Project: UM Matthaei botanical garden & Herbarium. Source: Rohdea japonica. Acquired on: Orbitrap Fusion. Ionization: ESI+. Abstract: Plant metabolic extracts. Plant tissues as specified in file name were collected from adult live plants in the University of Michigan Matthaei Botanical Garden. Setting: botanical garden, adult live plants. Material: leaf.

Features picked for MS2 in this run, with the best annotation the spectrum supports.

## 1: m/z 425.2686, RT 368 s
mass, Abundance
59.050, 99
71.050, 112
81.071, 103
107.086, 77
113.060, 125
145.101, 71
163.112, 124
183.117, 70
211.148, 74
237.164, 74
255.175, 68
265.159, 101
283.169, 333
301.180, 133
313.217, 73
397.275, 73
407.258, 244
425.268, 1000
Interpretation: Ion formula C27H37O4+; adduct and structure open. May be an in-source fragment. (p = 1.00).
Assigned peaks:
- 59.050 C3H7O+
- 71.050 C4H7O+
- 81.071 C6H9+
- 107.086 C8H11+
- 113.060 C6H9O2+
- 145.101 C11H13+
- 163.112 C11H15O+
- 183.117 C14H15+
- 211.148 C16H19+
- 237.164 C18H21+
- 255.175 C18H23O+
- 265.159 C19H21O+
- 283.169 C19H23O2+
- 301.180 C19H25O3+
- 313.217 C21H29O2+
- 397.275 C26H37O3+ loss of CO
- 407.258 C27H35O3+ loss of H2O
- 425.268 C27H37O4+ precursor

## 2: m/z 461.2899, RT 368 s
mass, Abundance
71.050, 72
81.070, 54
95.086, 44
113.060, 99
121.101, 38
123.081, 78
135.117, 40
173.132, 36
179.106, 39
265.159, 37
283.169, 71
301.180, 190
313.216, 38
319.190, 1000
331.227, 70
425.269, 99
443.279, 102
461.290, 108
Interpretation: Ion formula C27H41O6+; adduct and structure open. (p = 1.00).
Assigned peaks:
- 71.050 C4H7O+
- 81.070 C6H9+
- 95.086 C7H11+
- 113.060 C6H9O2+
- 123.081 C8H11O+
- 283.169 C19H23O2+
- 301.180 C19H25O3+
- 319.190 C19H27O4+
- 331.227 C21H31O3+
- 425.269 C27H37O4+ loss of 2 H2O
- 443.279 C27H39O5+ loss of H2O
- 461.290 C27H41O6+ precursor

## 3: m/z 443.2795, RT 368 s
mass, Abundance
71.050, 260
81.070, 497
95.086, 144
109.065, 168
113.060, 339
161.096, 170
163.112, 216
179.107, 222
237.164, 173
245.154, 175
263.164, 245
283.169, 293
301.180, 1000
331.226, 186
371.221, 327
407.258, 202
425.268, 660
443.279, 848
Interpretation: Ion formula C27H39O5+; adduct and structure open. (p = 1.00).
Assigned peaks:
- 71.050 C4H7O+
- 81.070 C6H9+
- 95.086 C7H11+
- 109.065 C7H9O+
- 113.060 C6H9O2+
- 161.096 C11H13O+
- 163.112 C11H15O+
- 179.107 C11H15O2+
- 237.164 C18H21+
- 245.154 C16H21O2+
- 263.164 C16H23O3+
- 283.169 C19H23O2+
- 301.180 C19H25O3+
- 331.226 C21H31O3+
- 371.221 C23H31O4+ loss of C4H8O
- 407.258 C27H35O3+ loss of 2 H2O
- 425.268 C27H37O4+ loss of H2O
- 443.279 C27H39O5+ precursor

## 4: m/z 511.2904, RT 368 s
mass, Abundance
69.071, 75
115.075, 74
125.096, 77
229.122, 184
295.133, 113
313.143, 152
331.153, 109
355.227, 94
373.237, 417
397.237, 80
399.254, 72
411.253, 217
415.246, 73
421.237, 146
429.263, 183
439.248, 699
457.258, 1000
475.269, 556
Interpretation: Ion formula C27H43O9+; adduct and structure open. (p = 1.00).
Assigned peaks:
- 69.071 C5H9+
- 115.075 C6H11O2+
- 125.096 C8H13O+
- 229.122 C15H17O2+
- 373.237 C23H33O4+
- 397.237 C25H33O4+
- 399.254 C25H35O4+
- 411.253 C26H35O4+
- 421.237 C27H33O4+ loss of H10O5
- 439.248 C27H35O5+ loss of H8O4
- 457.258 C27H37O6+ loss of 3 H2O
- 475.269 C27H39O7+ loss of 2 H2O

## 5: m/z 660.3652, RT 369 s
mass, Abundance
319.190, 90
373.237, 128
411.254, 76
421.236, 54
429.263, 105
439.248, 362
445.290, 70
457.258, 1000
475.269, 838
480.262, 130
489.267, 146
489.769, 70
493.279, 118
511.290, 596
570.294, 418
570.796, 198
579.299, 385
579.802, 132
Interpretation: No confident match or formula.

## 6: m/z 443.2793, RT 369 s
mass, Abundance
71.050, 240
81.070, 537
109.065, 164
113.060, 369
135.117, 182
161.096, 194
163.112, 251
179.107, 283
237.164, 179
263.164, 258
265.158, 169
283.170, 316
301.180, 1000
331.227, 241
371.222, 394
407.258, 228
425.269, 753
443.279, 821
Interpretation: Ion formula C27H39O5+; adduct and structure open. (p = 1.00).
Assigned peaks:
- 71.050 C4H7O+
- 81.070 C6H9+
- 109.065 C7H9O+
- 113.060 C6H9O2+
- 135.117 C10H15+
- 161.096 C11H13O+
- 163.112 C11H15O+
- 179.107 C11H15O2+
- 237.164 C18H21+
- 263.164 C16H23O3+
- 265.158 C19H21O+
- 283.170 C19H23O2+
- 301.180 C19H25O3+
- 331.227 C21H31O3+
- 371.222 C23H31O4+ loss of C4H8O
- 407.258 C27H35O3+ loss of 2 H2O
- 425.269 C27H37O4+ loss of H2O
- 443.279 C27H39O5+ precursor

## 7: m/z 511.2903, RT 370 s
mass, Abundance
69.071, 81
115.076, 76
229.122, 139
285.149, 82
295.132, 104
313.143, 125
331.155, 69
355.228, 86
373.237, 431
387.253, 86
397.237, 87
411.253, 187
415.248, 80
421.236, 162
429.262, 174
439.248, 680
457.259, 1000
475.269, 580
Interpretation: Ion formula C27H43O9+; adduct and structure open. (p = 1.00).
Assigned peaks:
- 69.071 C5H9+
- 115.076 C6H11O2+
- 229.122 C15H17O2+
- 373.237 C23H33O4+
- 387.253 C24H35O4+
- 397.237 C25H33O4+
- 411.253 C26H35O4+
- 415.248 C25H35O5+ loss of C2H8O4
- 421.236 C27H33O4+ loss of H10O5
- 439.248 C27H35O5+ loss of H8O4
- 457.259 C27H37O6+ loss of 3 H2O
- 475.269 C27H39O7+ loss of 2 H2O

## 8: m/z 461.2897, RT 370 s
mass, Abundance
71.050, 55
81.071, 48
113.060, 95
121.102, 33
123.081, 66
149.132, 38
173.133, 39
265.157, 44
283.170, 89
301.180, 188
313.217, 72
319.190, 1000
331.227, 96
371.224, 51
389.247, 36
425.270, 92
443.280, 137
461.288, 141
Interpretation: Ion formula C27H41O6+; adduct and structure open. (p = 1.00).
Assigned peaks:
- 71.050 C4H7O+
- 81.071 C6H9+
- 113.060 C6H9O2+
- 123.081 C8H11O+
- 283.170 C19H23O2+
- 301.180 C19H25O3+
- 313.217 C21H29O2+
- 319.190 C19H27O4+
- 331.227 C21H31O3+
- 425.270 C27H37O4+ loss of 2 H2O
- 443.280 C27H39O5+ loss of H2O
- 461.288 C27H41O6+ precursor

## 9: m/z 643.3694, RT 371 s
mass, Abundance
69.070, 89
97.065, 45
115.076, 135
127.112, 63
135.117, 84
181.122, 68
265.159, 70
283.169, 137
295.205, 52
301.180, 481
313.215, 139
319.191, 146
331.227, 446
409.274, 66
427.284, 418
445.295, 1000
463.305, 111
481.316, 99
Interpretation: Ion formula C33H55O12+; adduct and structure open. Class: Steroids and steroid derivatives. (p = 1.00).
Assigned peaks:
- 69.070 C5H9+
- 97.065 C6H9O+
- 115.076 C6H11O2+
- 127.112 C8H15O+
- 135.117 C10H15+
- 181.122 C11H17O2+
- 265.159 C19H21O+
- 283.169 C19H23O2+
- 295.205 C21H27O+
- 301.180 C19H25O3+
- 319.191 C19H27O4+
- 331.227 C21H31O3+
- 445.295 C27H41O5+
- 463.305 C27H43O6+
- 481.316 C27H45O7+

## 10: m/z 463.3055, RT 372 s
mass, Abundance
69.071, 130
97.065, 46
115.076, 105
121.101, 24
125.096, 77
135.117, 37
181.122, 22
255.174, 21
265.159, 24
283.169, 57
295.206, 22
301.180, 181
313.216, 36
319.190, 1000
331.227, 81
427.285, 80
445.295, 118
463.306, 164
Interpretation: Ion formula C27H43O6+; adduct and structure open. (p = 1.00).
Assigned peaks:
- 69.071 C5H9+
- 97.065 C6H9O+
- 115.076 C6H11O2+
- 125.096 C8H13O+
- 301.180 C19H25O3+
- 319.190 C19H27O4+
- 331.227 C21H31O3+
- 427.285 C27H39O4+ loss of 2 H2O
- 445.295 C27H41O5+ loss of H2O
- 463.306 C27H43O6+ precursor

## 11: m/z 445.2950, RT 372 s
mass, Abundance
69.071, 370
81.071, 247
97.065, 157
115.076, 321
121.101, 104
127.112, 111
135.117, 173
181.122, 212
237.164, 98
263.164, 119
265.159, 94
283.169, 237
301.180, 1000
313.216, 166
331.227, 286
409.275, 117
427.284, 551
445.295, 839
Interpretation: Ion formula C27H41O5+; adduct and structure open. (p = 1.00).
Assigned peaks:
- 69.071 C5H9+
- 81.071 C6H9+
- 97.065 C6H9O+
- 115.076 C6H11O2+
- 121.101 C9H13+
- 127.112 C8H15O+
- 135.117 C10H15+
- 181.122 C11H17O2+
- 237.164 C18H21+
- 263.164 C16H23O3+
- 283.169 C19H23O2+
- 301.180 C19H25O3+
- 313.216 C21H29O2+
- 331.227 C21H31O3+
- 409.275 C27H37O3+ loss of 2 H2O
- 427.284 C27H39O4+ loss of H2O
- 445.295 C27H41O5+ precursor

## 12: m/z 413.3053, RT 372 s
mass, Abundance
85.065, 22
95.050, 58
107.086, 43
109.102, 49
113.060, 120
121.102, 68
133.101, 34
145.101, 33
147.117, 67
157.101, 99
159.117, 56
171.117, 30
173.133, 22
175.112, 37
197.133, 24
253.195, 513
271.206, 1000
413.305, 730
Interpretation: Ion formula C27H41O3+; adduct and structure open. (p = 0.99).
Assigned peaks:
- 95.050 C6H7O+
- 107.086 C8H11+
- 109.102 C8H13+
- 113.060 C6H9O2+
- 121.102 C9H13+
- 147.117 C11H15+
- 157.101 C12H13+
- 159.117 C12H15+
- 253.195 C19H25+
- 271.206 C19H27O+
- 413.305 C27H41O3+ precursor
